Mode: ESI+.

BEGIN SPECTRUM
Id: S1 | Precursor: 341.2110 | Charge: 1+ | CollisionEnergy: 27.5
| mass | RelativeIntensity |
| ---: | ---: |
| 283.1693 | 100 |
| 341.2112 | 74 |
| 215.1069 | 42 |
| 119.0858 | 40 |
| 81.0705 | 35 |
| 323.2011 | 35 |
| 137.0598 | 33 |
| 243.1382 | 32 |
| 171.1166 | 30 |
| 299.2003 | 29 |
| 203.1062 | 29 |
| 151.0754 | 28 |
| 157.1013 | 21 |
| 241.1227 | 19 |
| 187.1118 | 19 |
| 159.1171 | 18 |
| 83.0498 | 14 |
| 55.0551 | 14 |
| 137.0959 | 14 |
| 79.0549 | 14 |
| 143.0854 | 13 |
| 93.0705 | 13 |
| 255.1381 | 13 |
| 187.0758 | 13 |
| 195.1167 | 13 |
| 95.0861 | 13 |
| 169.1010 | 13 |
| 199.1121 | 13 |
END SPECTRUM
The ion is C22H29O3+.
Peak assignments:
  55.0551 C4H7+
  79.0549 C6H7+
  81.0705 C6H9+
  83.0498 C5H7O+
  93.0705 C7H9+
  95.0861 C7H11+
  119.0858 C9H11+
  137.0598 C8H9O2+
  137.0959 C9H13O+
  143.0854 C11H11+
  151.0754 C9H11O2+
  157.1013 C12H13+
  159.1171 C12H15+
  169.1010 C13H13+
  171.1166 C13H15+
  187.0758 C12H11O2+
  187.1118 C13H15O+
  195.1167 C15H15+
  199.1121 C14H15O+
  203.1062 C13H15O2+
  215.1069 C14H15O2+
  241.1227 C16H17O2+
  243.1382 C16H19O2+ loss of C6H10O
  255.1381 C17H19O2+ loss of C5H10O
  283.1693 C19H23O2+ loss of C3H6O
  299.2003 C20H27O2+ loss of C2H2O
  323.2011 C22H27O2+ loss of H2O
  341.2112 precursor

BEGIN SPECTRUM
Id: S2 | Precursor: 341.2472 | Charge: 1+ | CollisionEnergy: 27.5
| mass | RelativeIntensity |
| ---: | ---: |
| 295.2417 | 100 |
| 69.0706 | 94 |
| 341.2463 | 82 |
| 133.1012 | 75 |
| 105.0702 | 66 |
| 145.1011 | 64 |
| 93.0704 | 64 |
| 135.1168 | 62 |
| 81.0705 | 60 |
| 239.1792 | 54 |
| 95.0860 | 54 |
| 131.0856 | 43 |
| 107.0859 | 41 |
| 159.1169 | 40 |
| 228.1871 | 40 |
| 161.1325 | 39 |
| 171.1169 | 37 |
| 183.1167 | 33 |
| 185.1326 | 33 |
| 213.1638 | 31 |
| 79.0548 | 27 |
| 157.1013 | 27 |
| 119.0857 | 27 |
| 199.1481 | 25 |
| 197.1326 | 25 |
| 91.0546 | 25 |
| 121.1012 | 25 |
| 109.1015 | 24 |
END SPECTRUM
The ion is C23H33O2+.
Peak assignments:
  69.0706 C5H9+
  79.0548 C6H7+
  81.0705 C6H9+
  91.0546 C7H7+
  93.0704 C7H9+
  95.0860 C7H11+
  105.0702 C8H9+
  107.0859 C8H11+
  109.1015 C8H13+
  119.0857 C9H11+
  121.1012 C9H13+
  131.0856 C10H11+
  133.1012 C10H13+
  135.1168 C10H15+
  145.1011 C11H13+
  157.1013 C12H13+
  159.1169 C12H15+
  161.1325 C12H17+
  171.1169 C13H15+
  183.1167 C14H15+
  185.1326 C14H17+
  197.1326 C15H17+
  199.1481 C15H19+
  213.1638 C16H21+
  228.1871 C17H24+•
  239.1792 C18H23+
  295.2417 C22H31+ loss of CH2O2
  341.2463 precursor

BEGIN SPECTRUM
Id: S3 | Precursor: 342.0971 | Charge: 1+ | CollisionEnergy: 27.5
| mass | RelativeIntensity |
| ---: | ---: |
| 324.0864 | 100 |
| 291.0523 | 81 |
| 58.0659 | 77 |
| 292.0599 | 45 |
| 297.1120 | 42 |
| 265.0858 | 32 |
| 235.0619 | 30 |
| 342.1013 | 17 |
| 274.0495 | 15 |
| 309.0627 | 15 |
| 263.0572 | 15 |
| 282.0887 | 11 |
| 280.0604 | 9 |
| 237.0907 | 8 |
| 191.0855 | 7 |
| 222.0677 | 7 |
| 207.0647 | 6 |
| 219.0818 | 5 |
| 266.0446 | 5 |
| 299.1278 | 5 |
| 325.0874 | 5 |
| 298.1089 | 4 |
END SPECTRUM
Likely formula C18H15NO6 ([M+H]+, ion C18H16NO6+).
Peak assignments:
  58.0659 C3H8N+
  191.0855 C15H11+
  207.0647 C11H11O4+
  237.0907 C16H13O2+
  263.0572 C16H9NO3+•
  265.0858 C17H13O3+ loss of CH3NO3
  266.0446 C15H8NO4+ loss of C3H8O2
  280.0604 C16H10NO4+ loss of C2H6O2
  282.0887 C17H14O4+•
  291.0523 C17H9NO4+•
  292.0599 C17H10NO4+ loss of CH6O2
  309.0627 C17H11NO5+•
  324.0864 C18H14NO5+ loss of H2O
  342.1013 precursor

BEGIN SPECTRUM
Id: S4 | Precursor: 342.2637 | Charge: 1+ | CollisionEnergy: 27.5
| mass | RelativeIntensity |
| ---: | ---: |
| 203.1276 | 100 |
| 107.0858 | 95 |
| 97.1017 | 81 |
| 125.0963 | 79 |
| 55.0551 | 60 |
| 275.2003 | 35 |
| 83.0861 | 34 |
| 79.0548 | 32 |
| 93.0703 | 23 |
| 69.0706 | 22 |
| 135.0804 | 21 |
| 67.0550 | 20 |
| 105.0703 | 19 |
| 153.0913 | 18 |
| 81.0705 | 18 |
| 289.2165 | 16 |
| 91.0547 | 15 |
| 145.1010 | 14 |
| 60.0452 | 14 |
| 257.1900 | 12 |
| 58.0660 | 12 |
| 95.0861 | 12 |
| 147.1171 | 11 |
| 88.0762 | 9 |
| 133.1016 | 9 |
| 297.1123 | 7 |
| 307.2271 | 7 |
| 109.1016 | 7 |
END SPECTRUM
Likely formula C19H32O4 ([M+NH4]+, ion C19H36NO4+).
Peak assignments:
  55.0551 C4H7+
  67.0550 C5H7+
  69.0706 C5H9+
  79.0548 C6H7+
  81.0705 C6H9+
  83.0861 C6H11+
  91.0547 C7H7+
  93.0703 C7H9+
  95.0861 C7H11+
  97.1017 C7H13+
  105.0703 C8H9+
  107.0858 C8H11+
  109.1016 C8H13+
  125.0963 C8H13O+
  133.1016 C10H13+
  135.0804 C9H11O+
  145.1010 C11H13+
  147.1171 C11H15+
  153.0913 C9H13O2+
  203.1276 C10H19O4+
  257.1900 C18H25O+ loss of CH11NO3
  275.2003 C18H27O2+ loss of CH9NO2
  289.2165 C19H29O2+ loss of 2 H2O + NH3
  307.2271 C19H31O3+ loss of H2O + NH3

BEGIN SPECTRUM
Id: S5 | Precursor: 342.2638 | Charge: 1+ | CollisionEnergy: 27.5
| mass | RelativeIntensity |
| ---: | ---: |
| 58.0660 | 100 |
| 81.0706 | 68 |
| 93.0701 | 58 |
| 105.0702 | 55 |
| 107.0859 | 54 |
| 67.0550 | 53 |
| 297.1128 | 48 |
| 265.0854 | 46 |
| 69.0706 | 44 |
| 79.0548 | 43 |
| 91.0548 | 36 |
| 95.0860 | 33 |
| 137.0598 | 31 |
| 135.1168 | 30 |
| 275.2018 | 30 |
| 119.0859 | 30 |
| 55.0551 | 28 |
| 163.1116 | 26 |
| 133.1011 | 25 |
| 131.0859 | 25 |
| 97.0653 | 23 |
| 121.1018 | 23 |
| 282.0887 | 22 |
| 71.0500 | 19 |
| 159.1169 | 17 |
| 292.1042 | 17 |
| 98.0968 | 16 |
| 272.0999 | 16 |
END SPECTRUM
The ion is C19H36NO4+.
Peak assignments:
  55.0551 C4H7+
  67.0550 C5H7+
  69.0706 C5H9+
  71.0500 C4H7O+
  79.0548 C6H7+
  81.0706 C6H9+
  91.0548 C7H7+
  93.0701 C7H9+
  95.0860 C7H11+
  97.0653 C6H9O+
  105.0702 C8H9+
  107.0859 C8H11+
  119.0859 C9H11+
  121.1018 C9H13+
  131.0859 C10H11+
  133.1011 C10H13+
  135.1168 C10H15+
  137.0598 C8H9O2+
  159.1169 C12H15+
  163.1116 C11H15O+
  275.2018 C18H27O2+ loss of CH9NO2

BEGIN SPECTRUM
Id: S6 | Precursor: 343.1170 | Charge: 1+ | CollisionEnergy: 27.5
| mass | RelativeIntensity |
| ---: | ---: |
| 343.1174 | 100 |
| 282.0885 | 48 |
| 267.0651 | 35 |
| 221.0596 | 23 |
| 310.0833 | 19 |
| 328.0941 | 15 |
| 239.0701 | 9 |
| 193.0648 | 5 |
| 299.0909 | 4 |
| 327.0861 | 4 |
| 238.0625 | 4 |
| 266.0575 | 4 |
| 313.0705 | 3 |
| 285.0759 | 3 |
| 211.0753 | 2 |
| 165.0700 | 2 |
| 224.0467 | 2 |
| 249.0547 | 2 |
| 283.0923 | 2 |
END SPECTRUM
Likely formula C19H18O6 ([M+H]+, ion C19H19O6+).
Peak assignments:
  165.0700 C13H9+
  193.0648 C14H9O+
  211.0753 C14H11O2+
  221.0596 C15H9O2+
  239.0701 C15H11O3+
  249.0547 C16H9O3+ loss of C3H10O3
  267.0651 C16H11O4+ loss of C3H8O2
  282.0885 C17H14O4+•
  285.0759 C16H13O5+ loss of C3H6O
  299.0909 C17H15O5+ loss of C2H4O
  310.0833 C18H14O5+•
  313.0705 C17H13O6+ loss of C2H6
  327.0861 C18H15O6+ loss of CH4
  328.0941 C18H16O6+•
  343.1174 precursor
Ranked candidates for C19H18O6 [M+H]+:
  0.14 zapotin, COc1cccc(OC)c1-c1cc(=O)c2c(OC)c(OC)ccc2o1
  0.03 3,5,6,7-Tetramethoxyflavone, COc1cc2oc(-c3ccccc3)c(OC)c(=O)c2c(OC)c1OC
  0.83 something else

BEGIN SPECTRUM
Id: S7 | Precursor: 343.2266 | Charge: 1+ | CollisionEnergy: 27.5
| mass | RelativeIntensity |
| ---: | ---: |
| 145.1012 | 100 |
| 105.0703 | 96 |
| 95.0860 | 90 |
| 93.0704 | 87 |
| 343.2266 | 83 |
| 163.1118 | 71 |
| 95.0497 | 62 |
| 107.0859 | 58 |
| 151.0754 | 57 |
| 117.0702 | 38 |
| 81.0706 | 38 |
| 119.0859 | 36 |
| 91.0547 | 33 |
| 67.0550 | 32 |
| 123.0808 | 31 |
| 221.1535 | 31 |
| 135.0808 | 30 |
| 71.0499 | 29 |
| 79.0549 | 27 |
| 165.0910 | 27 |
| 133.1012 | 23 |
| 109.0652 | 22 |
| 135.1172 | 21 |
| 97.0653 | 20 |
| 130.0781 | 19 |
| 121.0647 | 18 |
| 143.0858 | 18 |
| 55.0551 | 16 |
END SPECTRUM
The ion is C22H31O3+.
Peak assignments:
  55.0551 C4H7+
  67.0550 C5H7+
  71.0499 C4H7O+
  79.0549 C6H7+
  81.0706 C6H9+
  91.0547 C7H7+
  93.0704 C7H9+
  95.0497 C6H7O+
  95.0860 C7H11+
  97.0653 C6H9O+
  105.0703 C8H9+
  107.0859 C8H11+
  109.0652 C7H9O+
  117.0702 C9H9+
  119.0859 C9H11+
  121.0647 C8H9O+
  123.0808 C8H11O+
  130.0781 C10H10+•
  133.1012 C10H13+
  135.0808 C9H11O+
  135.1172 C10H15+
  143.0858 C11H11+
  145.1012 C11H13+
  151.0754 C9H11O2+
  163.1118 C11H15O+
  165.0910 C10H13O2+
  221.1535 C14H21O2+
  343.2266 precursor

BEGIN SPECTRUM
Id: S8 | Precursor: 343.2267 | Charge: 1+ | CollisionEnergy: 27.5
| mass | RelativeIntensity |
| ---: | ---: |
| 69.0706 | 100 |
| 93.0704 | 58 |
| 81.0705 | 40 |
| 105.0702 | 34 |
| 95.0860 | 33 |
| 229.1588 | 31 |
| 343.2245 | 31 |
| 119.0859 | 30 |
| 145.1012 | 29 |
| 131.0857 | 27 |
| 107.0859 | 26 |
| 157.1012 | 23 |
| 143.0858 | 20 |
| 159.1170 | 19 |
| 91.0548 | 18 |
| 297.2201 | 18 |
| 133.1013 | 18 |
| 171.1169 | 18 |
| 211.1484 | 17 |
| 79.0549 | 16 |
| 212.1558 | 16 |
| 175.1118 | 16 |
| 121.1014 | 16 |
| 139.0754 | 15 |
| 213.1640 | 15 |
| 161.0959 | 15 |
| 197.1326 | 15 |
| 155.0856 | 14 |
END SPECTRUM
The ion is C22H31O3+.
Peak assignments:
  69.0706 C5H9+
  79.0549 C6H7+
  81.0705 C6H9+
  91.0548 C7H7+
  93.0704 C7H9+
  95.0860 C7H11+
  105.0702 C8H9+
  107.0859 C8H11+
  119.0859 C9H11+
  121.1014 C9H13+
  131.0857 C10H11+
  133.1013 C10H13+
  139.0754 C8H11O2+
  143.0858 C11H11+
  145.1012 C11H13+
  155.0856 C12H11+
  157.1012 C12H13+
  159.1170 C12H15+
  161.0959 C11H13O+
  171.1169 C13H15+
  175.1118 C12H15O+
  197.1326 C15H17+
  211.1484 C16H19+
  212.1558 C16H20+•
  213.1640 C16H21+
  229.1588 C16H21O+
  343.2245 precursor
Ranked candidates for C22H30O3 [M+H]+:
  0.08 Indoxamycin A, CC=C(C)C1OC2C(C)=CC(C)(C=CC(=O)O)C3C(C)=CC1(C)C23C
  0.07 C=C1CC23CC1(C)C(C)CC2C12OC(=O)C(C)(C4OC4C1C)C2C3C
  0.85 something else

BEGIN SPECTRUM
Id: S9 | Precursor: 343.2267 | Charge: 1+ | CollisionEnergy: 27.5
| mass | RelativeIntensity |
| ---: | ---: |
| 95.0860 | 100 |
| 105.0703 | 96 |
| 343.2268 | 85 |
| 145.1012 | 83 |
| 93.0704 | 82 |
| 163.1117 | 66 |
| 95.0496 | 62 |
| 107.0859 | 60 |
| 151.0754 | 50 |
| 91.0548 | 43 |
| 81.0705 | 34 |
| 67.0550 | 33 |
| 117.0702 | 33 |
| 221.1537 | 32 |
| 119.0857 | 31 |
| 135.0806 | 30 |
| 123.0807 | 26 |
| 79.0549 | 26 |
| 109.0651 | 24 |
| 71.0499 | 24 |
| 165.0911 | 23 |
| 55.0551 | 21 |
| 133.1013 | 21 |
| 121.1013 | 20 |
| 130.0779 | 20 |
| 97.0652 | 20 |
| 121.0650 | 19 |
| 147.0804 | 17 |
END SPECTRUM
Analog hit: 7-ethenyl-1,4a,7-trimethyl-6-oxo-2,3,4,8,8a,9,10,10a-octahydrophenanthrene-1-carboxylic acid | C=CC1(C)CC2CCC3C(C)(C(=O)O)CCCC3(C)C2=CC1=O | [M+H]+ | delta +26.0157 | +C2H2. (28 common, 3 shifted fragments) That gives C22H30O3 ([M+H]+). The scaffold is a hypothesis.
Peak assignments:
  55.0551 C4H7+
  67.0550 C5H7+
  79.0549 C6H7+
  81.0705 C6H9+
  91.0548 C7H7+
  93.0704 C7H9+
  95.0496 C6H7O+
  95.0860 C7H11+
  105.0703 C8H9+
  107.0859 C8H11+
  109.0651 C7H9O+
  117.0702 C9H9+
  119.0857 C9H11+
  121.0650 C8H9O+
  121.1013 C9H13+
  123.0807 C8H11O+
  130.0779 C10H10+•
  133.1013 C10H13+
  135.0806 C9H11O+
  145.1012 C11H13+
  147.0804 C10H11O+
  163.1117 C11H15O+
  343.2268 precursor

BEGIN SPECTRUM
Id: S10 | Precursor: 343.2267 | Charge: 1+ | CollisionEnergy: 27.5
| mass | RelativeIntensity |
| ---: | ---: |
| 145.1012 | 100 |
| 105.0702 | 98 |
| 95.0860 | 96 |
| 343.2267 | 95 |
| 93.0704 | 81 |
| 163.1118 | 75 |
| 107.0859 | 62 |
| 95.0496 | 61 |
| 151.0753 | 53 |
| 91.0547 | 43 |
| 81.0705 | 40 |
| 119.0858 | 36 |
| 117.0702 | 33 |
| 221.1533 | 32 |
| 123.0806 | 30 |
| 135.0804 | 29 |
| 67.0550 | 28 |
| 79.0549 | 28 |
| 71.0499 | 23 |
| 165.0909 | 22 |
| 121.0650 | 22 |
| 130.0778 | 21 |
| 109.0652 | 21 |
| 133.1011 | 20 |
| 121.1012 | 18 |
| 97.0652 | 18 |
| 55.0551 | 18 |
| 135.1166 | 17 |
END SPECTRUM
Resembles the [M+H]+ spectrum of Tibolone (C#CC1(O)CCC2C3C(C)CC4=C(CCC(=O)C4)C3CCC21C, m/z 313.2162); the precursor differs by +CH2O. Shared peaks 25, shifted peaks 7. That gives C22H30O3 ([M+H]+). Treat the relationship as a lead only.
Peak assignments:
  55.0551 C4H7+
  67.0550 C5H7+
  79.0549 C6H7+
  81.0705 C6H9+
  91.0547 C7H7+
  93.0704 C7H9+
  95.0496 C6H7O+
  95.0860 C7H11+
  97.0652 C6H9O+
  105.0702 C8H9+
  107.0859 C8H11+
  109.0652 C7H9O+
  117.0702 C9H9+
  119.0858 C9H11+
  121.0650 C8H9O+
  121.1012 C9H13+
  123.0806 C8H11O+
  130.0778 C10H10+•
  133.1011 C10H13+
  135.0804 C9H11O+
  145.1012 C11H13+
  151.0753 C9H11O2+
  163.1118 C11H15O+
  165.0909 C10H13O2+
  343.2267 precursor

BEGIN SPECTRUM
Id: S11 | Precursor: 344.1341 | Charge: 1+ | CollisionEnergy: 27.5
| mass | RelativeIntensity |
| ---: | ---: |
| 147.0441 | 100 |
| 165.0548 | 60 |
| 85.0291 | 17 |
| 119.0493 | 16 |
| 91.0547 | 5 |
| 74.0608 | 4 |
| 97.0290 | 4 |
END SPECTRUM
Likely formula C15H18O8 ([M+NH4]+, ion C15H22NO8+).
Peak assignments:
  85.0291 C4H5O2+
  91.0547 C7H7+
  97.0290 C5H5O2+
  119.0493 C8H7O+
  147.0441 C9H7O2+
  165.0548 C9H9O3+
Ranked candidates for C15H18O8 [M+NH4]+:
  0.30 O=C(O)C=Cc1ccc(OC2OC(CO)C(O)C(O)C2O)cc1
  0.08 Coumaroyl Hexoside, O=C(C=Cc1ccc(O)cc1)OC1OC(CO)C(O)C(O)C1O
  0.05 O=C(O)C=Cc1ccccc1OC1OC(CO)C(O)C(O)C1O
  0.57 something else

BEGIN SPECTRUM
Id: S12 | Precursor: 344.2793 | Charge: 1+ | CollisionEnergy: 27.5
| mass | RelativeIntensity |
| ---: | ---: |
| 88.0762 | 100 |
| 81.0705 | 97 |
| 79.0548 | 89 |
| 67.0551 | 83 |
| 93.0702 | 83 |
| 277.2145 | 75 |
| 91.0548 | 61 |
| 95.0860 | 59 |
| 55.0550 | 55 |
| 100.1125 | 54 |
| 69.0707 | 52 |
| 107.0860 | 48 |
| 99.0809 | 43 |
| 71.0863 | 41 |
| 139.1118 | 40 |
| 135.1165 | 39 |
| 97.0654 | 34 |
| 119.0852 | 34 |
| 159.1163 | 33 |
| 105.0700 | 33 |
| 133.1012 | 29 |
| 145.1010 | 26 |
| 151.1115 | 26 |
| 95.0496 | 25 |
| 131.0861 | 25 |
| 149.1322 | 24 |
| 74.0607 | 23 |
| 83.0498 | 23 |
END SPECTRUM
The ion is C19H38NO4+.
Peak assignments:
  55.0550 C4H7+
  67.0551 C5H7+
  69.0707 C5H9+
  71.0863 C5H11+
  79.0548 C6H7+
  81.0705 C6H9+
  83.0498 C5H7O+
  91.0548 C7H7+
  93.0702 C7H9+
  95.0496 C6H7O+
  95.0860 C7H11+
  97.0654 C6H9O+
  99.0809 C6H11O+
  105.0700 C8H9+
  107.0860 C8H11+
  119.0852 C9H11+
  131.0861 C10H11+
  133.1012 C10H13+
  135.1165 C10H15+
  139.1118 C9H15O+
  145.1010 C11H13+
  149.1322 C11H17+
  151.1115 C10H15O+
  159.1163 C12H15+

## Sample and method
Source given for the study: Liriodendron chinense
Instrument: Q Exactive
Title: Reference metabolome of Liriodendron chinense, several tissues, redundant spectra removed
